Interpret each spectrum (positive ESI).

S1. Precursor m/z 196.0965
strong (>30%): 69.0698 [C5H9+] 112.0754 [C6H10NO+ (loss of C4H4O2)] 128.0339 [C5H6NO3+ (loss of C5H8)] 140.0339 [C6H6NO3+ (loss of C4H8)] 196.0965 [C10H14NO3+ precursor]
medium (5-30%): 98.0235 [C4H4NO2+ (loss of C6H10O)] 109.0646 [C7H9O+ (loss of C3H5NO2)] 112.0392 [C5H6NO2+ (loss of C5H8O)] 137.0595 [C8H9O2+ (loss of C2H5NO)] 151.0750 [C9H11O2+ (loss of CH3NO)] 153.0906 [C9H13O2+ (loss of HNCO)] 154.0495 [C7H8NO3+ (loss of C3H6)] 154.0856 [C8H12NO2+ (loss of C2H2O)] 178.0859 [C10H12NO2+ (loss of H2O)] 179.0700 [C10H11O3+ (loss of NH3)]
weak (<5%): 81.0697 [C6H9+] 84.0807 86.0962 95.0852 111.0802 [C7H11O+ (loss of C3H3NO2)] 113.0788 123.0802 125.0960 126.0910 133.0645 135.0802 136.0391 150.0909 158.0443 161.0593 168.0650 168.1014 [C9H14NO2+ (loss of CO)]
Assignment: Ion formula C10H14NO3+; adduct and structure open. RT = 3.1 min

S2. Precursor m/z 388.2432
strong (>30%): 97.1010 [C7H13+] 141.0655 [C6H9N2O2+] 141.0906 [C8H13O2+] 282.1693 [C15H24NO4+] 335.1955 [C18H27N2O4+ (loss of 2 H2O + NH3)]
medium (5-30%): 55.0544 [C4H7+] 69.0698 [C5H9+] 90.0548 [C3H8NO2+] 95.0853 [C7H11+] 97.0646 [C6H9O+] 113.0706 [C5H9N2O+] 113.0958 [C7H13O+] 115.0863 [C5H11N2O+] 123.0801 [C8H11O+] 128.1068 [C7H14NO+] 140.0703 [C7H10NO2+] 142.0858 [C7H12NO2+] 143.0811 [C6H11N2O2+] 161.0917 [C6H13N2O3+] 165.1270 [C11H17O+] 167.1425 [C11H19O+] 186.0757 [C8H12NO4+] 187.0705 [C7H11N2O4+] 211.1326 [C12H19O3+] 238.1431 [C13H20NO3+] 257.1127 [C11H17N2O5+] 264.1589 [C15H22NO3+] 300.1797 [C15H26NO5+ (loss of C3H8N2O)] 307.2008 [C17H27N2O3+ (loss of CH7NO3)] 327.2260 336.1989 353.2062 [C18H29N2O5+ (loss of H2O + NH3)] 371.2166 [C18H31N2O6+ (loss of NH3)]
weak (<5%): 112.0754 [C6H10NO+] 114.0911 [C6H12NO+] 283.1729
Assignment: C18H34N3O6+; most likely C18H30N2O6 as [M+NH4]+. No structure assigned. RT = 3.2 min

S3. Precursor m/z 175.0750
strong (>30%): 160.0515 [C10H8O2+•] 175.0749 [C11H11O2+ precursor]
medium (5-30%): 147.0801 [C10H11O+ (loss of CO)]
weak (<5%): 86.0962 91.0540 [C7H7+ (loss of C4H4O2)] 105.0696 [C8H9+ (loss of C3H2O2)] 115.0540 119.0853 [C9H11+ (loss of C2O2)] 129.0696 130.0649 132.0563 133.0645 133.1009 134.0708 144.0565 147.1162 148.0838 161.0549
Assignment: Ion formula C11H11O2+; adduct and structure open. RT = 3.2 min

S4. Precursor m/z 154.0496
strong (>30%): 111.0438 [C6H7O2+ (loss of HNCO)] 112.0391 [C5H6NO2+ (loss of C2H2O)] 136.0390 [C7H6NO2+ (loss of H2O)] 137.0230 [C7H5O3+ (loss of NH3)] 154.0494 [C7H8NO3+ precursor]
medium (5-30%): 67.0542 [C5H7+ (loss of C2HNO3)] 72.9370 79.0541 [C6H7+ (loss of CHNO3)] 81.0333 [C5H5O+ (loss of C2H3NO2)] 81.0697 83.0489 [C5H7O+ (loss of C2HNO2)] 93.0333 [C6H5O+ (loss of CH3NO2)] 93.0697 94.0649 95.0489 [C6H7O+ (loss of CHNO2)] 95.0853 97.0645 107.0853 109.0282 [C6H5O2+ (loss of CH3NO)] 109.0645 109.1009 111.0801 113.9634 125.0594 125.0958 127.0387 [C6H7O3+ (loss of HCN)] 131.9740 135.0801 136.0752
weak (<5%): 55.0180 [C3H3O+ (loss of C4H5NO2)] 86.0962 90.9474 108.0886 112.0753 126.0910 137.0592
Assignment: Ion formula C7H8NO3+; adduct and structure open. RT = 3.2 min

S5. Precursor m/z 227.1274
strong (>30%): 227.1271 [C12H19O4+ precursor]
medium (5-30%): 69.0698 [C5H9+] 131.0853 [C10H11+ (loss of C2H8O4)] 141.0543 [C7H9O3+ (loss of C5H10O)] 149.0957 [C10H13O+ (loss of C2H6O3)] 153.0542 [C8H9O3+ (loss of C4H10O)] 177.0906 [C11H13O2+ (loss of CH6O2)] 191.1062 [C12H15O2+ (loss of 2 H2O)] 209.1167 [C12H17O3+ (loss of H2O)]
weak (<5%): 85.0281 [C4H5O2+] 93.0697 [C7H9+] 95.0853 [C7H11+] 97.0645 [C6H9O+] 105.0697 [C8H9+] 107.0852 [C8H11+] 109.0282 [C6H5O2+] 109.0645 [C7H9O+] 111.0437 [C6H7O2+] 113.0230 [C5H5O3+] 113.0594 [C6H9O2+] 121.0646 [C8H9O+] 121.1009 127.0385 [C6H7O3+] 133.1010 [C10H13+ (loss of C2H6O4)] 135.0800 [C9H11O+ (loss of C3H8O3)] 139.0387 [C7H7O3+ (loss of C5H12O)] 150.0909 151.0749 [C9H11O2+ (loss of C3H8O2)] 159.0801 [C11H11O+ (loss of CH8O3)] 163.1113 [C11H15O+ (loss of CH2O2 + H2O)] 167.0698 [C9H11O3+ (loss of C3H8O)] 167.1063 [C10H15O2+ (loss of C2H4O2)] 171.0647 [C8H11O4+ (loss of C4H8)] 181.1217 [C11H17O2+ (loss of CH2O2)] 195.1012 [C11H15O3+ (loss of CH4O)] 210.1108
Assignment: C12H19O4+; most likely C12H18O4 as [M+H]+. No structure assigned. RT = 3.2 min

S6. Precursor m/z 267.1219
strong (>30%): 189.0906 [C12H13O2+ (loss of C2H6O3)] 217.0854 [C13H13O3+ (loss of CH6O2)] 235.0959 [C13H15O4+ (loss of CH4O)] 267.1214 [C14H19O5+ precursor]
medium (5-30%): 99.0439 [C5H7O2+] 143.0849 [C11H11+] 147.0801 [C10H11O+] 153.0543 [C8H9O3+] 157.0645 [C11H9O+] 161.0957 [C11H13O+] 171.0799 [C12H11O+ (loss of C2H8O4)] 175.0750 [C11H11O2+ (loss of C3H8O3)] 190.0947 191.1062 [C12H15O2+ (loss of C2H4O3)] 199.0750 [C13H11O2+ (loss of CH8O3)] 205.0969 206.0924 207.0993 221.1159 [C13H17O3+ (loss of CH2O2)] 236.0993 249.1099
weak (<5%): 81.0697 [C6H9+] 100.0391 116.1067 119.0852 121.0645 123.0439 123.1165 [C9H15+] 129.0696 173.0957 193.0857 202.1072 203.1049 218.0890 219.1010 244.0751
Assignment: Ion formula C14H19O5+; adduct and structure open. RT = 3.1 min

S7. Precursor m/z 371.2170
strong (>30%): 97.1010 [C7H13+] 128.1067 [C7H14NO+] 141.0655 [C6H9N2O2+]
medium (5-30%): 55.0544 [C4H7+] 69.0698 [C5H9+] 86.0962 [C5H12N+] 90.0548 [C3H8NO2+] 95.0853 [C7H11+] 97.0647 [C6H9O+] 113.0707 [C5H9N2O+] 113.0958 [C7H13O+] 115.0863 [C5H11N2O+] 123.0801 [C8H11O+] 129.1101 140.0702 [C7H10NO2+] 141.0905 [C8H13O2+] 142.0858 [C7H12NO2+] 143.0810 [C6H11N2O2+] 156.1015 [C8H14NO2+] 161.0916 [C6H13N2O3+] 165.1270 [C11H17O+] 167.1425 [C11H19O+] 186.0756 [C8H12NO4+] 238.1431 [C13H20NO3+] 257.1123 [C11H17N2O5+] 264.1588 [C15H22NO3+] 282.1692 [C15H24NO4+ (loss of C3H7NO2)] 300.1796 [C15H26NO5+ (loss of C3H5NO)] 307.2007 [C17H27N2O3+ (loss of CH2O2 + H2O)] 335.1955 [C18H27N2O4+ (loss of 2 H2O)] 371.2164 [C18H31N2O6+ precursor]
weak (<5%): 98.1042 112.0754 [C6H10NO+] 114.0911 [C6H12NO+] 211.1322 [C12H19O3+] 215.1021 [C9H15N2O4+]
Assignment: Ion formula C18H31N2O6+; adduct and structure open. Another ion of the same compound would help confirm this. RT = 3.2 min

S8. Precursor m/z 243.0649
strong (>30%): 243.0646 [C14H11O4+ precursor]
medium (5-30%): 169.0643 [C12H9O+ (loss of C2H2O3)] 187.0750 [C12H11O2+ (loss of C2O2)] 197.0593 [C13H9O2+ (loss of CH2O2)] 215.0698 [C13H11O3+ (loss of CO)] 225.0541 [C14H9O3+ (loss of H2O)]
weak (<5%): 68.9971 [C3HO2+] 81.0697 95.0854 119.0854 121.1010 129.0697 [C10H9+] 129.1022 131.0851 141.0542 145.0645 [C10H9O+ (loss of C4H2O3)] 147.0802 157.0643 [C11H9O+ (loss of C3H2O3)] 159.0801 [C11H11O+ (loss of C3O3)] 161.1317 165.0906 169.0340 173.0595 [C11H9O2+ (loss of C3H2O2)] 178.0382 179.1063 181.0644 [C13H9O+ (loss of CH2O3)] 182.1170 183.0653 183.1017 189.0543 [C11H9O3+ (loss of C3H2O)] 198.0599 199.0749 [C13H11O2+ (loss of CO2)] 201.0541 [C12H9O3+ (loss of C2H2O)] 207.1012 225.1107 228.0420
Assignment: C14H11O4+; most likely C14H10O4 as [M+H]+. No structure assigned. RT = 3.1 min

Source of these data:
Sample origin: Alternaria
Acquired on: Q Exactive
Method: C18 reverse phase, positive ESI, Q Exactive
Extract: ethyl acetate
Time: 3 weeks
Material: fungal culture extract
Title: Chemical and Genetic Fungal Diversity
